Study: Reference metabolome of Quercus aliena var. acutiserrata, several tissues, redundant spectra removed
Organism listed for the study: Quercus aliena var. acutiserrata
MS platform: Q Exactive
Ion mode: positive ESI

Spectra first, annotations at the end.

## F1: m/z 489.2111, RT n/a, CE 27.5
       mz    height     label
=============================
   69.034        49  C4H5O+
   83.050        77  C5H7O+
   85.029        63 C4H5O2+
   91.055        60   C7H7+
  103.055        58   C8H7+
  105.070       144   C8H9+
  111.044       115 C6H7O2+
  119.049        51  C8H7O+
  122.036        59
  131.049        96  C9H7O+
  133.065       181  C9H9O+
  137.060      1000 C8H9O2+
  145.065        50 C10H9O+
  147.044       123 C9H7O2+
  151.075       508 C9H11O2+
  161.060        51 C10H9O2+
  163.075       128 C10H11O2+
  165.091        96 C10H13O2+
  175.075       116 C11H11O2+
  177.091        58 C11H13O2+
  179.070       203 C10H11O3+
  183.080        63 C13H11O+
  187.075        71 C12H11O2+
  189.091        48 C12H13O2+
  191.070        68 C11H11O3+
  249.112        51 C14H17O4+
  275.127        82 C16H19O4+
  307.118        64 C16H19O6+
## F2: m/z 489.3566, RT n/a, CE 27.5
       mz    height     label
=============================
   79.055       169   C6H7+
   81.070       291   C6H9+
   91.055       165   C7H7+
   93.070       321   C7H9+
   95.086       347  C7H11+
  105.070       344   C8H9+
  107.086       420  C8H11+
  109.101       227  C8H13+
  119.086       591  C9H11+
  121.101       394  C9H13+
  131.085       307 C10H11+
  133.101       371 C10H13+
  135.117       239 C10H15+
  145.101       470 C11H13+
  147.117       475 C11H15+
  159.117       345 C12H15+
  161.133       200 C12H17+
  175.148       218 C13H19+
  177.164       165 C13H21+
  187.148       663 C14H19+
  189.163       337 C14H21+
  201.163       877 C15H21+
  203.179       218 C15H23+
  205.158      1000 C14H21O+
  407.331       328 C29H43O+ loss of CH6O4
  425.341       223 C29H45O2+ loss of CH2O2 + H2O
  453.337       351 C30H45O3+ loss of 2 H2O
  471.349       173 C30H47O4+ loss of H2O
## F3: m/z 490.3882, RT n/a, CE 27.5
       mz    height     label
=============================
   67.055        77   C5H7+
   71.050        85  C4H7O+
   81.070       117   C6H9+
   91.055        67   C7H7+
   93.070        89   C7H9+
   95.086       176  C7H11+
  105.070       186   C8H9+
  107.086       156  C8H11+
  109.101       117  C8H13+
  119.086       410  C9H11+
  121.101       121  C9H13+
  127.112        71 C8H15O+
  133.101       167 C10H13+
  135.117        69 C10H15+
  145.101       344 C11H13+
  147.080        67 C10H11O+
  147.117       165 C11H15+
  161.132        68 C12H17+
  165.091       107 C10H13O2+
  187.148        93 C14H19+
  189.164       714 C14H21+
  207.174        79 C14H23O+
  233.153       226 C15H21O2+
  251.164       159 C15H23O3+
  369.278       211
  437.341        88 C30H45O2+ loss of 2 H2O + NH3
  455.352      1000 C30H47O3+ loss of H2O + NH3
  473.362       497 C30H49O4+ loss of NH3
## F4: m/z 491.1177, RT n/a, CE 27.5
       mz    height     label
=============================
   69.034        71
   81.034        82
   85.029        59
   97.029        58
  109.029        60 C6H5O2+
  121.028        20
  127.039        63 C6H7O3+
  153.018        34
  167.070        21
  187.060        65 C8H11O5+
  287.054      1000 C15H11O6+
  288.058        38
## F5: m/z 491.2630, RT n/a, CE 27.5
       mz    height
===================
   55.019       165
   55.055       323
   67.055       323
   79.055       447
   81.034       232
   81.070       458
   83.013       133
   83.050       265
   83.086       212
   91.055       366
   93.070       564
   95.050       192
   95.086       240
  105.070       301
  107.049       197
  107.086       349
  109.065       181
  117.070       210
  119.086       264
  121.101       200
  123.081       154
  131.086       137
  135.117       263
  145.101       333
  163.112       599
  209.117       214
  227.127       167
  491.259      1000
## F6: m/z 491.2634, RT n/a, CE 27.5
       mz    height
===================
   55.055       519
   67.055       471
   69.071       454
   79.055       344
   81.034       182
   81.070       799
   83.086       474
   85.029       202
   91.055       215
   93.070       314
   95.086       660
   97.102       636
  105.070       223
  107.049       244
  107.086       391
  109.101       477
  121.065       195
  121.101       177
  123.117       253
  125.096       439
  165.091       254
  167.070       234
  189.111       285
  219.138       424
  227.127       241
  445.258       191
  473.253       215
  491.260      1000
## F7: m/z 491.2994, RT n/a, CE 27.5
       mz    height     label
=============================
   55.055       350   C4H7+
   67.055       620   C5H7+
   79.055       827   C6H7+
   81.034       543  C5H5O+
   81.070       718   C6H9+
   83.050       223  C5H7O+
   83.086       263  C6H11+
   91.055      1000   C7H7+
   93.070       689   C7H9+
   95.050       413  C6H7O+
   95.086       378  C7H11+
  105.070       559   C8H9+
  107.086       285  C8H11+
  117.070       231   C9H9+
  119.086       441  C9H11+
  121.101       191  C9H13+
  129.070       249  C10H9+
  133.101       252 C10H13+
  145.101       206 C11H13+
  147.117       472 C11H15+
  171.117       278 C13H15+
  193.122       312 C12H17O2+
  207.138       319 C13H19O2+
  211.133       236 C12H19O3+
  267.159       352 C15H23O4+
  281.174       434 C16H25O4+
  473.288       717
  491.299       553 C28H43O7+ precursor
## F8: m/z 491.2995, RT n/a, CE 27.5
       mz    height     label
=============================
   55.055       335   C4H7+
   67.055       781   C5H7+
   79.055       885   C6H7+
   81.034       744  C5H5O+
   81.070       788   C6H9+
   83.050       188  C5H7O+
   83.086       276  C6H11+
   91.055      1000   C7H7+
   93.070       733   C7H9+
   95.050       455  C6H7O+
   95.086       366  C7H11+
  105.070       628   C8H9+
  107.086       279  C8H11+
  117.070       182   C9H9+
  119.086       443  C9H11+
  129.070       249  C10H9+
  131.085       175 C10H11+
  133.101       185 C10H13+
  145.101       159 C11H13+
  147.117       461 C11H15+
  171.116       276 C13H15+
  193.122       365 C12H17O2+
  207.138       369 C13H19O2+
  211.132       292 C12H19O3+
  267.159       444 C15H23O4+
  281.174       316 C16H25O4+
  473.289       933 C28H41O6+ loss of H2O
  491.301       725 C28H43O7+ precursor
## F9: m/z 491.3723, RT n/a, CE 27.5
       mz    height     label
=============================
   71.050        57  C4H7O+
   81.070        53   C6H9+
   93.070        75   C7H9+
   95.086       107  C7H11+
  105.070        88   C8H9+
  107.086       486  C8H11+
  109.101       105  C8H13+
  119.086       211  C9H11+
  121.101       130  C9H13+
  123.080        81 C8H11O+
  123.117        47  C9H15+
  127.112        98 C8H15O+
  133.101       142 C10H13+
  135.117       137 C10H15+
  147.117        69 C11H15+
  149.132       132 C11H17+
  159.117       110 C12H15+
  161.132       448 C12H17+
  175.148        86 C13H19+
  179.143      1000 C12H19O+
  193.158        87 C13H21O+
  203.179        54 C15H23+
  217.195        58 C16H25+
  235.205        91 C16H27O+
  263.200       128 C17H27O2+
  445.366        47
  455.352        48 C30H47O3+ loss of 2 H2O
  473.363       174 C30H49O4+ loss of H2O
## F10: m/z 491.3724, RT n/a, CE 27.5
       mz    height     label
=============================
   67.055       266   C5H7+
   71.050       358  C4H7O+
   79.055       284   C6H7+
   81.071       457   C6H9+
   93.070       535   C7H9+
   95.086       494  C7H11+
  105.070       437   C8H9+
  107.086       666  C8H11+
  109.101       458  C8H13+
  119.086       623  C9H11+
  121.101       820  C9H13+
  127.112       519 C8H15O+
  133.101       453 C10H13+
  135.117       689 C10H15+
  145.101       274 C11H13+
  147.117       469 C11H15+
  159.117      1000 C12H15+
  161.133       315 C12H17+
  173.132       364 C13H17+
  175.148       409 C13H19+
  181.122       261 C11H17O2+
  203.179       276 C15H23+
  245.190       961 C17H25O+
  263.200       806 C17H27O2+
  281.211       562 C17H29O3+
  437.341       444 C30H45O2+ loss of 3 H2O
  455.352       781 C30H47O3+ loss of 2 H2O
  473.365       547 C30H49O4+ loss of H2O
## F11: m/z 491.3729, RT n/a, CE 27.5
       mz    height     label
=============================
   67.055       214   C5H7+
   69.071       202   C5H9+
   81.071       255   C6H9+
   91.055       260   C7H7+
   93.070       386   C7H9+
   95.086       382  C7H11+
  105.070       260   C8H9+
  107.086      1000  C8H11+
  109.101       360  C8H13+
  119.086       570  C9H11+
  121.101       504  C9H13+
  127.112       318 C8H15O+
  133.101       409 C10H13+
  135.117       472 C10H15+
  145.101       198 C11H13+
  147.117       307 C11H15+
  149.132       196 C11H17+
  159.117       256 C12H15+
  161.132       315 C12H17+
  167.107       218 C10H15O2+
  173.132       226 C13H17+
  175.148       294 C13H19+
  187.148       181 C14H19+
  189.164       226 C14H21+
  203.180       312 C15H23+
  409.346       235
  437.342       227 C30H45O2+ loss of 3 H2O
  455.354       246 C30H47O3+ loss of 2 H2O
## F12: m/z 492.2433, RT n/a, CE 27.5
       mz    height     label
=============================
   69.034       285  C4H5O+
   81.071       419   C6H9+
   85.029       417 C4H5O2+
   91.055       265   C7H7+
   93.070       413   C7H9+
   97.065       292  C6H9O+
   99.044       360 C5H7O2+
  105.070       559   C8H9+
  107.086       410  C8H11+
  109.065       327  C7H9O+
  119.086       306  C9H11+
  121.101       394  C9H13+
  131.085       284 C10H11+
  137.060       487 C8H9O2+
  145.101      1000 C11H13+
  159.117       350 C12H15+
  163.112       556 C11H15O+
  173.096       514 C12H13O+
  181.122       297 C11H17O2+
  187.112       762 C13H15O+
  191.107       428 C12H15O2+
  205.122       560 C13H17O2+
  215.107       450 C14H15O2+
  233.117       582 C14H17O3+
  251.128       730 C14H19O4+
  377.159       452 C20H25O7+
  395.170       747 C20H27O8+ loss of C2H11NO3
  413.180       819 C20H29O9+ loss of C2H9NO2
## F13: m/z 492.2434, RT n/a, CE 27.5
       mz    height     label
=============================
   69.034       522  C4H5O+
   81.070       491   C6H9+
   83.050       408  C5H7O+
   85.029       471 C4H5O2+
   93.070       537   C7H9+
   97.029       485 C5H5O2+
   97.065       372  C6H9O+
  105.070       688   C8H9+
  107.086       383  C8H11+
  109.029       362 C6H5O2+
  109.065       387  C7H9O+
  125.060       423 C7H9O2+
  137.059       503 C8H9O2+
  143.070       468 C7H11O3+
  145.101       930 C11H13+
  163.112       492 C11H15O+
  173.096       448 C12H13O+
  187.112       749 C13H15O+
  191.106       451 C12H15O2+
  205.122       463 C13H17O2+
  215.106       411 C14H15O2+
  233.117       490 C14H17O3+
  251.127       670 C14H19O4+
  287.055       611
  288.058       911
  377.159       588 C20H25O7+
  395.170       895 C20H27O8+ loss of C2H11NO3
  413.181      1000 C20H29O9+ loss of C2H9NO2
## F14: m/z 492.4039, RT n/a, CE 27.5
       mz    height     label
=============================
   67.055       125   C5H7+
   71.050       172  C4H7O+
   81.070       201   C6H9+
   93.070       254   C7H9+
   95.086       287  C7H11+
  105.070       263   C8H9+
  107.086       311  C8H11+
  109.101       262  C8H13+
  119.086       334  C9H11+
  121.101       392  C9H13+
  123.117       136  C9H15+
  127.112       257 C8H15O+
  131.086       117 C10H11+
  133.101       272 C10H13+
  135.117       259 C10H15+
  145.101       252 C11H13+
  147.117       309 C11H15+
  157.101       138 C12H13+
  159.117       254 C12H15+
  163.112       133 C11H15O+
  173.132       180 C13H17+
  187.148       169 C14H19+
  189.164       289 C14H21+
  199.148       164 C15H19+
  207.174       223 C14H23O+
  421.346       265 C30H45O+ loss of H9NO3
  439.356       682 C30H47O2+ loss of 2 H2O + NH3
  457.367      1000 C30H49O3+ loss of H2O + NH3
## F15: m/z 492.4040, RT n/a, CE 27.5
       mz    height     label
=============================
   69.071        78   C5H9+
   71.050        76  C4H7O+
   81.071       136   C6H9+
   93.070        83   C7H9+
   95.086       194  C7H11+
  105.070        71   C8H9+
  107.086       157  C8H11+
  109.101       143  C8H13+
  119.085       178  C9H11+
  121.101       155  C9H13+
  127.112       139 C8H15O+
  133.101       251 C10H13+
  145.101       131 C11H13+
  147.117        89 C11H15+
  159.117       201 C12H15+
  161.132        96 C12H17+
  173.132       149 C13H17+
  175.149        99 C13H19+
  185.133        86 C14H17+
  187.148       126 C14H19+
  189.164        67 C14H21+
  191.143        85 C13H19O+
  199.148       261 C15H19+
  201.163       636 C15H21+
  403.335       126 C30H43+ loss of H11NO4
  421.346      1000 C30H45O+ loss of H9NO3
  439.357       505 C30H47O2+ loss of 2 H2O + NH3
  457.368       349 C30H49O3+ loss of H2O + NH3
## F16: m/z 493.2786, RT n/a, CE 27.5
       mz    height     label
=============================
   55.019        84  C3H3O+
   55.055       184   C4H7+
   57.034        81  C3H5O+
   67.055       205   C5H7+
   79.055       254   C6H7+
   81.034       378  C5H5O+
   81.070       246   C6H9+
   83.050       132  C5H7O+
   83.086       186  C6H11+
   85.029       189 C4H5O2+
   91.055       234   C7H7+
   93.070       231   C7H9+
   95.050       189  C6H7O+
   95.086       104  C7H11+
  105.070       145   C8H9+
  107.049        87  C7H7O+
  107.086       125  C8H11+
  111.081        85 C7H11O+
  119.086       140  C9H11+
  121.101        89  C9H13+
  131.086        80 C10H11+
  145.101        97 C11H13+
  147.117        92 C11H15+
  157.101        82 C12H13+
  163.112       177 C11H15O+
  193.122       355 C12H17O2+
  211.132       450 C12H19O3+
  493.278      1000 C27H41O8+ precursor
## F17: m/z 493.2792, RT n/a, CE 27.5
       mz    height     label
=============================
   55.055       210   C4H7+
   67.055       298   C5H7+
   69.071       108   C5H9+
   79.055       313   C6H7+
   81.034       410  C5H5O+
   81.070       370   C6H9+
   83.050       155  C5H7O+
   83.086       191  C6H11+
   85.029       145 C4H5O2+
   91.055       288   C7H7+
   93.070       280   C7H9+
   95.050       233  C6H7O+
   95.086       173  C7H11+
  105.070       209   C8H9+
  107.049       115  C7H7O+
  107.086       169  C8H11+
  119.086       156  C9H11+
  121.101       138  C9H13+
  131.086       110 C10H11+
  133.101       101 C10H13+
  135.117       105 C10H15+
  145.101       119 C11H13+
  147.117       101 C11H15+
  163.111       126 C11H15O+
  193.122       262 C12H17O2+
  211.133       318 C12H19O3+
  475.267       137
  493.278      1000 C27H41O8+ precursor
## F18: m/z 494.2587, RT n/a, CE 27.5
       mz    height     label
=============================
   69.034       279  C4H5O+
   79.055       348   C6H7+
   81.034       304  C5H5O+
   81.071       661   C6H9+
   85.029       304 C4H5O2+
   91.055       242   C7H7+
   93.070       726   C7H9+
   95.086       296  C7H11+
   97.029       280 C5H5O2+
  105.070       650   C8H9+
  107.086       583  C8H11+
  109.029       332 C6H5O2+
  109.065       239  C7H9O+
  119.086       309  C9H11+
  121.065       461  C8H9O+
  121.101       266  C9H13+
  127.039       320 C6H7O3+
  133.101       223 C10H13+
  137.060       223 C8H9O2+
  147.117       772 C11H15+
  163.112       324 C11H15O+
  165.127       293 C11H17O+
  175.111       273 C12H15O+
  189.127       226 C13H17O+
  199.112       225 C14H15O+
  217.122       543 C14H17O2+
  235.133       928 C14H19O3+
  253.144      1000 C14H21O4+
## F19: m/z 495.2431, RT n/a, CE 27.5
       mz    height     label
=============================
   79.055       161   C6H7+
   81.034       173  C5H5O+
   81.070       346   C6H9+
   91.055       135   C7H7+
   93.070       383   C7H9+
   95.086       146  C7H11+
   97.065       217  C6H9O+
   99.044       135 C5H7O2+
  105.070       270   C8H9+
  107.086       274  C8H11+
  109.029       251 C6H5O2+
  109.065       200  C7H9O+
  121.065       456  C8H9O+
  127.039       278 C6H7O3+
  135.080       134 C9H11O+
  137.060       419 C8H9O2+
  147.117       372 C11H15+
  165.128       171 C11H17O+
  175.111       209 C12H15O+
  189.127       139 C13H17O+
  193.123       237 C12H17O2+
  199.112       187 C14H15O+
  207.139       148 C13H19O2+
  211.133       160 C12H19O3+
  217.122       598 C14H17O2+
  235.133       828 C14H19O3+
  253.143      1000 C14H21O4+
  397.185       191 C20H29O8+ loss of C2H10O4
## F20: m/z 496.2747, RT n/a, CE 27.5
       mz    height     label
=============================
   55.055        22   C4H7+
   57.034        32  C3H5O+
   67.055        35   C5H7+
   69.034        51  C4H5O+
   69.071        38   C5H9+
   71.050       117  C4H7O+
   73.029        39 C3H5O2+
   73.066        29
   81.070        49   C6H9+
   83.086        31  C6H11+
   85.029       124 C4H5O2+
   93.070        72   C7H9+
   95.086       218  C7H11+
   97.029        68 C5H5O2+
  107.086        89  C8H11+
  109.101        51  C8H13+
  115.039        31 C5H7O3+
  121.101        55  C9H13+
  123.117        30  C9H15+
  127.039        47
  133.049        50 C5H9O4+
  145.050        37 C6H9O4+
  149.132       173 C11H17+
  167.143      1000 C11H19O+
  185.153        36 C11H21O2+
## F21: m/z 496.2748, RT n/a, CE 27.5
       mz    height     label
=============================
   67.055       111   C5H7+
   69.034        93  C4H5O+
   69.071        92   C5H9+
   81.034       126  C5H5O+
   81.070       308   C6H9+
   91.055       131   C7H7+
   93.070       136   C7H9+
  105.070       178   C8H9+
  107.086       194  C8H11+
  109.029       182 C6H5O2+
  119.085       149  C9H11+
  121.101       199  C9H13+
  123.117       126  C9H15+
  127.039       190 C6H7O3+
  145.101        94 C11H13+
  147.117       484 C11H15+
  163.112       233 C11H15O+
  165.127       207 C11H17O+
  167.070       102 C9H11O3+
  169.086       128 C9H13O3+
  175.112        97 C12H15O+
  191.106       114 C12H15O2+
  209.116       121
  227.127       269 C12H19O4+
  229.143      1000 C12H21O4+
  353.159       117
  355.174       233
  371.169        90
## F22: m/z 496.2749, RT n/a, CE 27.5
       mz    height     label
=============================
   55.055       108   C4H7+
   67.055       238   C5H7+
   69.034       176  C4H5O+
   69.071       167   C5H9+
   79.055       142   C6H7+
   81.034       338  C5H5O+
   81.070       779   C6H9+
   85.029        98 C4H5O2+
   91.055       205   C7H7+
   93.070       174   C7H9+
   95.086       198  C7H11+
  105.070       346   C8H9+
  107.086       176  C8H11+
  109.029       201 C6H5O2+
  119.086       291  C9H11+
  121.101       281  C9H13+
  123.117       395  C9H15+
  127.039       277 C6H7O3+
  147.117      1000 C11H15+
  165.127       502 C11H17O+
  183.138       134 C11H19O2+
  193.122       140 C12H17O2+
  229.143       891 C12H21O4+
  319.154       129
  337.164       618
  355.174       489
  371.124       134
  373.185       159

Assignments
F1 (489.2111): Tentative composition C26H33O9+. (p = 0.81)
F2 (489.3566): euscaphic acid, CC1CCC2(C(=O)O)CCC3(C)C(=CCC4C5(C)CC(O)C(O)C(C)(C)C5CCC43C)C2C1(C)O or a close isomer (C30H48O5, [M+H]+). Likely class: Prenol lipids.
Ranked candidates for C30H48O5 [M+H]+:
  euscaphic acid, CC1CCC2(C(=O)O)CCC3(C)C(=CCC4C5(C)CC(O)C(O)C(C)(C)C5CCC43C)C2C1(C)O: 48%
  arjunic acid, CC1(C)CCC2(C(=O)O)CCC3(C)C(=CCC4C5(C)CC(O)C(O)C(C)(C)C5CCC43C)C2C1O: 7%
  CC(C(=O)O)C1(O)CCC2C3=CCC4C5(C)CC(O)C(O)C(C)(C)C5CCC4(C)C3(C)CCC21C: 4%
  CC1(C)CCC2(C(=O)O)CCC3(C)C(=CCC4C5(C)CC(O)C(O)C(C)(C)C5CCC43C)C2(O)C1: 4%
  none of these: 37%
F3 (490.3882): Composition C30H52NO4+; not identified further.
F4 (491.1177): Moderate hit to kaempferol-O-acetylhexoside, CC(=O)OCC1OC(Oc2c(-c3ccc(O)cc3)oc3cc(O)cc(O)c3c2=O)C(O)C(O)C1O; C23H22O12 as [M+H]+. The formula is firmer than the structure. Compound class: Phenylpropanoids and polyketides / Flavonoids.
F5 (491.2630): Not annotated.
F6 (491.2634): Not annotated.
F7 (491.2994): Composition C28H43O7+; not identified further. (p = 0.93)
F8 (491.2995): Composition C28H43O7+; not identified further. (p = 0.93)
F9 (491.3723): Composition C30H51O5+; not identified further.
F10 (491.3724): Composition C30H51O5+; not identified further. (p = 1.00)
F11 (491.3729): Level 3: related to the [M+H-H2O]+ ion of Panaxatriol, CC1(C)CCCC(C)(C2CCC3(C)C2C(O)CC2C4(C)CCC(O)C(C)(C)C4C(O)CC23C)O1, with +O2 (+31.9898 Da). That gives C30H51O5+. Reads as two more oxygens. Treat the relationship as a lead only.
F12 (492.2433): Composition C22H38NO11+; not identified further.
F13 (492.2434): C22H38NO11+; most likely C22H34O11 as [M+NH4]+. No structure assigned. (p = 0.95)
F14 (492.4039): C30H54NO4+; most likely C30H50O4 as [M+NH4]+. No structure assigned.
Ranked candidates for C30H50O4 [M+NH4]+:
  CC(C)(O)C1CCC(C)(C2CCC3(C)C2C(=O)CC2C4(C)CCC(O)C(C)(C)C4CCC23C)O1: 10%
  none of these: 90%
F15 (492.4040): C30H54NO4+; most likely C30H50O4 as [M+NH4]+. No structure assigned.
F16 (493.2786): Tentative composition C27H41O8+. (p = 0.81)
F17 (493.2792): Tentative composition C27H41O8+.
F18 (494.2587): Tentative composition C22H40NO11+. (p = 0.57)
F19 (495.2431): C22H39O12+; most likely C22H38O12 as [M+H]+. No structure assigned.
F20 (496.2747): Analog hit: a known compound | CC1CCC2(O1)C(C)(C)CC(OC1OC(COC3OCC(O)(CO)C3O)C(O)C(O)C1O)CC2(C)O | [M+NH4]+ | delta -44.0262 | -C2H4O. Likely C22H38O11, observed as [M+NH4]+. Treat the relationship as a lead only.
F21 (496.2748): C22H42NO11+; most likely C22H38O11 as [M+NH4]+. No structure assigned.
F22 (496.2749): C22H42NO11+; most likely C22H38O11 as [M+NH4]+. No structure assigned.
